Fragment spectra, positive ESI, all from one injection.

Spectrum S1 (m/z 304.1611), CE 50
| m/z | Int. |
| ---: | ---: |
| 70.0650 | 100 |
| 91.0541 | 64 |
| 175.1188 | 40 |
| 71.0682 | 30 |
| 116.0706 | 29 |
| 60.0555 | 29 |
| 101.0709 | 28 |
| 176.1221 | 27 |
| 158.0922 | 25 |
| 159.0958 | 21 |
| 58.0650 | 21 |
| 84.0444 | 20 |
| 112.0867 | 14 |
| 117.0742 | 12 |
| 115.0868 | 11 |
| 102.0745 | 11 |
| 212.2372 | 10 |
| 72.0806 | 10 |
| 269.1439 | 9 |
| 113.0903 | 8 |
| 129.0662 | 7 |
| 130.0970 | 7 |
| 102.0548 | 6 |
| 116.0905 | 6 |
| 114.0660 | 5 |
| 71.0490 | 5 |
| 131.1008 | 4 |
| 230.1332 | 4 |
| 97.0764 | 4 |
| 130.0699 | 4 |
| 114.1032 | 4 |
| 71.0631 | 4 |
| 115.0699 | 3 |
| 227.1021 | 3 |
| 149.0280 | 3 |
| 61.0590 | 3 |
Likely formula C11H21N5O5 ([M+H]+, ion C11H22N5O5+). RT = 13.5 min.
Assigned peaks: 175.1188 C6H15N4O2+; 158.0922 C6H12N3O2+; 130.0970 C5H12N3O+; 129.0662 C5H9N2O2+; 116.0706 C5H10NO2+; 115.0868 C5H11N2O+; 114.0660 C4H8N3O+; 112.0867 C5H10N3+; 102.0548 C4H8NO2+; 101.0709 C4H9N2O+; 97.0764 C5H9N2+; 91.0541 C7H7+; 84.0444 C4H6NO+; 72.0806 C4H10N+; 71.0490 C4H7O+; 70.0650 C4H8N+; 58.0650 C3H8N+

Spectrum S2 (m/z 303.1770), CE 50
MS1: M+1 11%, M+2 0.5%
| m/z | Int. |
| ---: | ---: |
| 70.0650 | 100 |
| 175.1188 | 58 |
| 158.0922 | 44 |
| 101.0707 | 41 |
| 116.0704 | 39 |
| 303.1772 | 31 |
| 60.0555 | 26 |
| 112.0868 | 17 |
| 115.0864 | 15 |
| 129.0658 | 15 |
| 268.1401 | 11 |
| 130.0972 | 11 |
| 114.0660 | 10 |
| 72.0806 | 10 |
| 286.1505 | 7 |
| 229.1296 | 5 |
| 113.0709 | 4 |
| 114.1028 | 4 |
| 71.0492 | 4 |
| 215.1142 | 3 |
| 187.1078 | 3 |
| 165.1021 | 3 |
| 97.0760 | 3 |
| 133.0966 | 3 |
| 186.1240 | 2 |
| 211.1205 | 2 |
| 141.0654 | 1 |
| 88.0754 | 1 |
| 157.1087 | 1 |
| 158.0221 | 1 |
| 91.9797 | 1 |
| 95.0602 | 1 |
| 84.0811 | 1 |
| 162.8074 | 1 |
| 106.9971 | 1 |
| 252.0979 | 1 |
Ion formula C11H23N6O4+; adduct and structure open. Class: Polypeptides. RT = 13.5 min.
Assigned peaks: 303.1772 C11H23N6O4+ (precursor); 286.1505 C11H20N5O4+ loss of NH3; 268.1401 C11H18N5O3+ loss of H2O + NH3; 229.1296 C9H17N4O3+ loss of C2H6N2O; 175.1188 C6H15N4O2+; 158.0922 C6H12N3O2+; 130.0972 C5H12N3O+; 129.0658 C5H9N2O2+; 116.0704 C5H10NO2+; 115.0864 C5H11N2O+; 114.0660 C4H8N3O+; 112.0868 C5H10N3+; 101.0707 C4H9N2O+; 72.0806 C4H10N+; 70.0650 C4H8N+

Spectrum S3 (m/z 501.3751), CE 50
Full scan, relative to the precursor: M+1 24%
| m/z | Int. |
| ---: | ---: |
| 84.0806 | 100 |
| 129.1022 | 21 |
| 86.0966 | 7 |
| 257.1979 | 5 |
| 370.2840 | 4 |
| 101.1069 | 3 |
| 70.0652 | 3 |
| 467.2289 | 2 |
Likely formula C24H48N6O5 ([M+H]+, ion C24H49N6O5+). Class: Polypeptides. RT = 13.6 min.
Assigned peaks: 129.1022 C6H13N2O+; 86.0966 C5H12N+; 84.0806 C5H10N+

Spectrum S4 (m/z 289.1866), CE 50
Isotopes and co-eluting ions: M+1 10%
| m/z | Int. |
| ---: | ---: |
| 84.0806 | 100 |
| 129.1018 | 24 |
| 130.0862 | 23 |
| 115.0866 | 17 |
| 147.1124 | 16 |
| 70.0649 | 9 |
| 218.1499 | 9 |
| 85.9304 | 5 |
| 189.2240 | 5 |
Likely formula C12H24N4O4 ([M+H]+, ion C12H25N4O4+). RT = 13.6 min.
Assigned peaks: 218.1499 C9H20N3O3+ loss of C3H5NO; 147.1124 C6H15N2O2+; 130.0862 C6H12NO2+; 129.1018 C6H13N2O+; 115.0866 C5H11N2O+; 84.0806 C5H10N+; 70.0649 C4H8N+
Candidates for C12H24N4O4 [M+H]+, with the chance of each: alanylalanyllysine, CC(N)C(=O)NC(C)C(=O)NC(CCCCN)C(=O)O, p=0.42; other, p=0.58

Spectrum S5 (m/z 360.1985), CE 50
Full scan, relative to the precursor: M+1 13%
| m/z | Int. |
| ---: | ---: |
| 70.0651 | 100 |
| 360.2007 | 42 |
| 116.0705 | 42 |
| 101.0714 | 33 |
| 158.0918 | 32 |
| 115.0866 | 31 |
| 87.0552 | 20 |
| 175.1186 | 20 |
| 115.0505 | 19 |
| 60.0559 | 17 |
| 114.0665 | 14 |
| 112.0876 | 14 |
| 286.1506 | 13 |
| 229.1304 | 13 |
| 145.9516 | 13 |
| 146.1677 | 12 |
Likely formula C13H25N7O5 ([M+H]+, ion C13H26N7O5+). Class: Polypeptides. RT = 13.6 min.
Assigned peaks: 360.2007 C13H26N7O5+ (precursor); 286.1506 C11H20N5O4+ loss of C2H6N2O; 175.1186 C6H15N4O2+; 158.0918 C6H12N3O2+; 116.0705 C5H10NO2+; 115.0866 C5H11N2O+; 115.0505 C4H7N2O2+; 114.0665 C4H8N3O+; 112.0876 C5H10N3+; 101.0714 C4H9N2O+; 87.0552 C3H7N2O+; 70.0651 C4H8N+

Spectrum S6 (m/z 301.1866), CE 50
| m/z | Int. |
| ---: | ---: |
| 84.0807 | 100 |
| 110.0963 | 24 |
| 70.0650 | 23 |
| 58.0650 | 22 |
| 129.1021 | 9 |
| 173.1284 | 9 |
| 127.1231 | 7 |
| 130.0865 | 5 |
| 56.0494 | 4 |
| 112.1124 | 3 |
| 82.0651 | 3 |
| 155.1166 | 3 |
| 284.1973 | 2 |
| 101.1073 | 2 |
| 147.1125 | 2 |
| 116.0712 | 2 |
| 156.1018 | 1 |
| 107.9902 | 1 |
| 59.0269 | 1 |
Ion formula C13H25N4O4+; adduct and structure open. Possibly formed in the source. RT = 13.7 min.
Assigned peaks: 173.1284 C8H17N2O2+; 130.0865 C6H12NO2+; 129.1021 C6H13N2O+; 127.1231 C7H15N2+; 110.0963 C7H12N+; 84.0807 C5H10N+; 70.0650 C4H8N+; 58.0650 C3H8N+

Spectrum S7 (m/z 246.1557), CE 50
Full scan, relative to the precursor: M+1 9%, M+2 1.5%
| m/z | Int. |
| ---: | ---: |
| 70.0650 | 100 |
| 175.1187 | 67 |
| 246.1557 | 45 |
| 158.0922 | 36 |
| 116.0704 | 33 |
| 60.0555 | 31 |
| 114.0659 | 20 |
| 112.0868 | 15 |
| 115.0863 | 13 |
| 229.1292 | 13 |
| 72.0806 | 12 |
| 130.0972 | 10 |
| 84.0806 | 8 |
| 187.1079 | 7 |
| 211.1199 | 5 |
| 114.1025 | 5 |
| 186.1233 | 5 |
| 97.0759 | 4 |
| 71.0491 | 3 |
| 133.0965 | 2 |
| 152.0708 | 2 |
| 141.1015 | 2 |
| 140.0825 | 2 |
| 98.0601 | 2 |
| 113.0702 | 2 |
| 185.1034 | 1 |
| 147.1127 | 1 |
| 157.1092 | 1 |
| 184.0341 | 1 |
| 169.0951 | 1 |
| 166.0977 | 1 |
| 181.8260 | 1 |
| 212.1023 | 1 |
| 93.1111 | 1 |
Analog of Valylarginine (CC(C)C(N)C(=O)NC(CCCN=C(N)N)C(=O)O); mass difference -28.0313, -C2H4. That gives C9H19N5O3 ([M+H]+). The formula is firmer than the structure. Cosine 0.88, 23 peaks. RT = 13.7 min.
Assigned peaks: 246.1557 C9H20N5O3+ (precursor); 229.1292 C9H17N4O3+ loss of NH3; 187.1079 C8H15N2O3+ loss of CH5N3; 186.1233 C8H16N3O2+ loss of CH4N2O; 185.1034 C7H13N4O2+ loss of C2H7NO; 175.1187 C6H15N4O2+ loss of C3H5NO; 158.0922 C6H12N3O2+ loss of C3H8N2O; 140.0825 C6H10N3O+; 133.0965 C5H13N2O2+; 130.0972 C5H12N3O+; 116.0704 C5H10NO2+; 115.0863 C5H11N2O+; 114.1025 C5H12N3+; 114.0659 C4H8N3O+; 113.0702 C5H9N2O+; 112.0868 C5H10N3+; 98.0601 C5H8NO+; 84.0806 C5H10N+; 72.0806 C4H10N+; 70.0650 C4H8N+

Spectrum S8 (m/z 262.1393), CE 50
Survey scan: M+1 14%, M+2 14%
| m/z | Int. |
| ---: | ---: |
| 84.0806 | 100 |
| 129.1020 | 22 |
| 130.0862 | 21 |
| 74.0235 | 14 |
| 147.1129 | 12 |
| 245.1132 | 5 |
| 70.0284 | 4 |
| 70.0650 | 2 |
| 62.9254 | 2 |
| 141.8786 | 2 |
Ion formula C10H20N3O5+; adduct and structure open. Class: Carboxylic acids and derivatives. Possibly formed in the source. RT = 13.7 min.
Assigned peaks: 245.1132 C10H17N2O5+ loss of NH3; 147.1129 C6H15N2O2+; 130.0862 C6H12NO2+; 129.1020 C6H13N2O+; 84.0806 C5H10N+; 74.0235 C2H4NO2+; 70.0284 C3H4NO+

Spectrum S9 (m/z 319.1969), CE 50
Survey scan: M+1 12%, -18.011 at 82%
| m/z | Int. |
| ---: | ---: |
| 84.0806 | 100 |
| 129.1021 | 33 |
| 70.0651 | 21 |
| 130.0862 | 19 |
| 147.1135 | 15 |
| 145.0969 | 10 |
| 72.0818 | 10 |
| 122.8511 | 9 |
Likely formula C13H26N4O5 ([M+H]+, ion C13H27N4O5+). RT = 13.7 min.
Assigned peaks: 147.1135 C6H15N2O2+; 145.0969 C6H13N2O2+; 130.0862 C6H12NO2+; 129.1021 C6H13N2O+; 84.0806 C5H10N+; 70.0651 C4H8N+

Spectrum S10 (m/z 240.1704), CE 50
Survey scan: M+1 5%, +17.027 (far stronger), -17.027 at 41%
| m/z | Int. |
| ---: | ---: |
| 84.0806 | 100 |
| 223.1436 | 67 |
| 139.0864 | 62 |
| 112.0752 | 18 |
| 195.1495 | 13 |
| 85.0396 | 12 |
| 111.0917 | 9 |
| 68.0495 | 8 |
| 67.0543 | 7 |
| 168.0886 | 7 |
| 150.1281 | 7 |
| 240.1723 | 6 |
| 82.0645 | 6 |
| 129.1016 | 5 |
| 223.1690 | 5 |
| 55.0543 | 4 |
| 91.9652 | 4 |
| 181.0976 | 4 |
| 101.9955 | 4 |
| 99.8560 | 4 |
Ion formula C12H22N3O2+; adduct and structure open. RT = 13.7 min.
Assigned peaks: 240.1723 C12H22N3O2+ (precursor); 223.1436 C12H19N2O2+ loss of NH3; 195.1495 C11H19N2O+ loss of CH3NO; 150.1281 C10H16N+ loss of C2H6N2O2; 139.0864 C7H11N2O+; 129.1016 C6H13N2O+; 112.0752 C6H10NO+; 111.0917 C6H11N2+; 85.0396 C3H5N2O+; 84.0806 C5H10N+; 82.0645 C5H8N+; 68.0495 C4H6N+; 67.0543 C5H7+; 55.0543 C4H7+

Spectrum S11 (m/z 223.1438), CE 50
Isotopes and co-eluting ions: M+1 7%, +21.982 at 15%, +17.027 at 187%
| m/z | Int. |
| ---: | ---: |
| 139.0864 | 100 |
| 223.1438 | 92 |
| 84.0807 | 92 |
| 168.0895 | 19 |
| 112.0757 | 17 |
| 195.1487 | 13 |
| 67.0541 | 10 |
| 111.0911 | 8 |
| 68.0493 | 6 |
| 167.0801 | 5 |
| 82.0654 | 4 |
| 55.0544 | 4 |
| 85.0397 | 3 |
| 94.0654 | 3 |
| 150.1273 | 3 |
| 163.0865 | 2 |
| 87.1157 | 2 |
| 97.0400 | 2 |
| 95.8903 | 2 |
Ion formula C12H19N2O2+; adduct and structure open. RT = 13.8 min.
Assigned peaks: 223.1438 C12H19N2O2+ (precursor); 195.1487 C11H19N2O+ loss of CO; 168.0895 C8H12N2O2+•; 139.0864 C7H11N2O+ loss of C5H8O; 112.0757 C6H10NO+; 111.0911 C6H11N2+; 84.0807 C5H10N+; 68.0493 C4H6N+; 67.0541 C5H7+

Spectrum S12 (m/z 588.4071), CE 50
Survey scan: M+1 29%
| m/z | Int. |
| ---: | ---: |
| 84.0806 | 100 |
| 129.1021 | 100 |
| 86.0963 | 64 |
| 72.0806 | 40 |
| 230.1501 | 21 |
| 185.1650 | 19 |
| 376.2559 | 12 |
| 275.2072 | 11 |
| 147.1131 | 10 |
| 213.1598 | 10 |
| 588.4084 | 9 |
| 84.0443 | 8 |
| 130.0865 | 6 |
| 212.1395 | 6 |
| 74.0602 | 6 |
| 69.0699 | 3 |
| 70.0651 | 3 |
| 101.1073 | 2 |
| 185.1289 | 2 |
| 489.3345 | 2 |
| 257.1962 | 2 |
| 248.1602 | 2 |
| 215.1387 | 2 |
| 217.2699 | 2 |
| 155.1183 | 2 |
Likely formula C27H53N7O7 ([M+H]+, ion C27H54N7O7+). Class: Polypeptides. RT = 13.8 min.
Assigned peaks: 588.4084 C27H54N7O7+ (precursor); 376.2559 C16H34N5O5+; 275.2072 C12H27N4O3+; 230.1501 C10H20N3O3+; 213.1598 C11H21N2O2+; 212.1395 C10H18N3O2+; 185.1650 C10H21N2O+; 147.1131 C6H15N2O2+; 130.0865 C6H12NO2+; 129.1021 C6H13N2O+; 86.0963 C5H12N+; 84.0806 C5H10N+; 84.0443 C4H6NO+; 74.0602 C3H8NO+; 72.0806 C4H10N+
Candidates for C27H53N7O7 [M+H]+, with the chance of each: CCC(C)C(NC(=O)C(N)C(C)C)C(=O)NC(C(=O)NC(CCCCN)C(=O)NC(CCCCN)C(=O)O)C(C)O (in silico), p=0.15; other, p=0.85

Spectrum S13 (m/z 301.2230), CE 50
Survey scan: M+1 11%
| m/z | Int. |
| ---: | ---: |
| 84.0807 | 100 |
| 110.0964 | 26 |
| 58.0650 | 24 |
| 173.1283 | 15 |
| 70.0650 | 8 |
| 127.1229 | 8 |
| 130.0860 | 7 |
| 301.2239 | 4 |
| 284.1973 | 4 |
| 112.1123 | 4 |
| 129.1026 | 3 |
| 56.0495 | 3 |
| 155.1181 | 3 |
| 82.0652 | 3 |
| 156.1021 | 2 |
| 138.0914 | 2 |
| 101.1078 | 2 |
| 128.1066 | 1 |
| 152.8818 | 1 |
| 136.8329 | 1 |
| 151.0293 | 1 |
Likely formula C14H28N4O3 ([M+H]+, ion C14H29N4O3+). Class: Carboxylic acids and derivatives. RT = 13.8 min.
Assigned peaks: 301.2239 C14H29N4O3+ (precursor); 284.1973 C14H26N3O3+ loss of NH3; 173.1283 C8H17N2O2+; 130.0860 C6H12NO2+; 127.1229 C7H15N2+; 112.1123 C7H14N+; 110.0964 C7H12N+; 84.0807 C5H10N+; 70.0650 C4H8N+; 58.0650 C3H8N+

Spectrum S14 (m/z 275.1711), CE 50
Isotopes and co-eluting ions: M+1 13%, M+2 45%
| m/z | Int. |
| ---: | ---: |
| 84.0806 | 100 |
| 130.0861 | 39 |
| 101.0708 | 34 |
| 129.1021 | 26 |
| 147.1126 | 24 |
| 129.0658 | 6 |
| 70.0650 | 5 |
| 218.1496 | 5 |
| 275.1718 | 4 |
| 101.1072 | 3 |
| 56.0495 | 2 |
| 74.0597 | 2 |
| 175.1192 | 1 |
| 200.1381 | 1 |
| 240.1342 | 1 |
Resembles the [M+H]+ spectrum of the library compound (NC(CCCCNC(=O)CCC(N)C(=O)O)C(=O)O, m/z 276.1554); the precursor differs by +HN -O. That gives C11H22N4O4 ([M+H]+). Treat the relationship as a lead only. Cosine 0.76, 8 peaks. RT = 13.8 min.
Assigned peaks: 275.1718 C11H23N4O4+ (precursor); 147.1126 C6H15N2O2+; 130.0861 C6H12NO2+; 129.1021 C6H13N2O+; 129.0658 C5H9N2O2+; 101.1072 C5H13N2+; 101.0708 C4H9N2O+; 84.0806 C5H10N+; 70.0650 C4H8N+; 56.0495 C3H6N+

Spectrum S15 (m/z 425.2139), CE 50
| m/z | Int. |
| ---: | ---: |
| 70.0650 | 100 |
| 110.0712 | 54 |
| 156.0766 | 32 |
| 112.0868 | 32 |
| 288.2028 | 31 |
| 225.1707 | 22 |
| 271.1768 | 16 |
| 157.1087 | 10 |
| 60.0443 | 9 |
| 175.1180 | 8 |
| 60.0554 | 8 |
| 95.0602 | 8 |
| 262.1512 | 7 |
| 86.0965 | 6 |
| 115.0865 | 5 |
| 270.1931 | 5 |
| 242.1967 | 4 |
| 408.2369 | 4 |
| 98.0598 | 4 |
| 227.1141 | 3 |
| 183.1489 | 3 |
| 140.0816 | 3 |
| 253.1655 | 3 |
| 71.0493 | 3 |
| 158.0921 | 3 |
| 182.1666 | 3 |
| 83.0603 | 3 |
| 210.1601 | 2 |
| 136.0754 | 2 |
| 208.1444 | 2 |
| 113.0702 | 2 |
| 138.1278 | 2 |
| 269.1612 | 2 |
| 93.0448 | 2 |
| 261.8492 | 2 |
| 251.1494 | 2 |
Likely formula C18H28N6O6 ([M+H]+, ion C18H29N6O6+). RT = 13.9 min.
Assigned peaks: 288.2028 C12H26N5O3+; 271.1768 C12H23N4O3+; 262.1512 C9H20N5O4+; 242.1967 C11H24N5O+; 225.1707 C11H21N4O+; 175.1180 C6H15N4O2+; 157.1087 C6H13N4O+; 156.0766 C6H10N3O2+; 115.0865 C5H11N2O+; 112.0868 C5H10N3+; 110.0712 C5H8N3+; 95.0602 C5H7N2+; 86.0965 C5H12N+; 70.0650 C4H8N+; 60.0443 C2H6NO+

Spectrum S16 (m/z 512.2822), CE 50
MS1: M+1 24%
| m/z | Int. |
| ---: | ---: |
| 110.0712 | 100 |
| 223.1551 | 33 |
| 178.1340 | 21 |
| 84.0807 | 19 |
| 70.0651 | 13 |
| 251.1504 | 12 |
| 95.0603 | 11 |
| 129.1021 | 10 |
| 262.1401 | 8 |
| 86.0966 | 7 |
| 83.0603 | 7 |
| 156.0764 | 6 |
Ion formula C22H38N7O7+; adduct and structure open. Class: Polypeptides. RT = 13.9 min.
Assigned peaks: 251.1504 C12H19N4O2+; 223.1551 C11H19N4O+; 178.1340 C10H16N3+; 156.0764 C6H10N3O2+; 129.1021 C6H13N2O+; 110.0712 C5H8N3+; 95.0603 C5H7N2+; 86.0966 C5H12N+; 84.0807 C5H10N+; 83.0603 C4H7N2+; 70.0651 C4H8N+

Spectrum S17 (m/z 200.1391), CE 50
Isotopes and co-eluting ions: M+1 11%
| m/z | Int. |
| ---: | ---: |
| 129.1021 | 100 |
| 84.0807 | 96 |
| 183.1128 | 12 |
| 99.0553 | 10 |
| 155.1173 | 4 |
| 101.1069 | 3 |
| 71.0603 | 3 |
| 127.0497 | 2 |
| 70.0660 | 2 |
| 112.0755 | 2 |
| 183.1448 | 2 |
Ion formula C9H18N3O2+; adduct and structure open. RT = 13.9 min.
Assigned peaks: 183.1128 C9H15N2O2+ loss of NH3; 155.1173 C8H15N2O+ loss of CH3NO; 129.1021 C6H13N2O+ loss of C3H5NO; 99.0553 C4H7N2O+; 84.0807 C5H10N+

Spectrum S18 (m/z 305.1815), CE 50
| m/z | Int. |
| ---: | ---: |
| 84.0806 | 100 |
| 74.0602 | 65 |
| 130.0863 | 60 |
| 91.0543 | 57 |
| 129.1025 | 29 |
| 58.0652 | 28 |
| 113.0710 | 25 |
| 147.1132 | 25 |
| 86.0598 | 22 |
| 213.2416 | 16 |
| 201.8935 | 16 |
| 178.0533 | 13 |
Likely formula C12H24N4O5 ([M+H]+, ion C12H25N4O5+). Class: Polypeptides. RT = 14.0 min.
Assigned peaks: 147.1132 C6H15N2O2+; 130.0863 C6H12NO2+; 129.1025 C6H13N2O+; 113.0710 C5H9N2O+; 91.0543 C7H7+; 86.0598 C4H8NO+; 84.0806 C5H10N+; 74.0602 C3H8NO+; 58.0652 C3H8N+
Candidates for C12H24N4O5 [M+H]+, with the chance of each: glycylthreonyllysine, CC(O)C(NC(=O)CN)C(=O)NC(CCCCN)C(=O)O, p=0.43; threonylglycyllysine, CC(O)C(N)C(=O)NCC(=O)NC(CCCCN)C(=O)O, p=0.06; other, p=0.51

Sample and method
Organism or sample type: Escherichia coli
Instrument: Thermo Orbitrap Exploris 240
Material: culture supernatant
Time: 4 h
Strain: clinical isolate
Treatment: untreated growth control
Title: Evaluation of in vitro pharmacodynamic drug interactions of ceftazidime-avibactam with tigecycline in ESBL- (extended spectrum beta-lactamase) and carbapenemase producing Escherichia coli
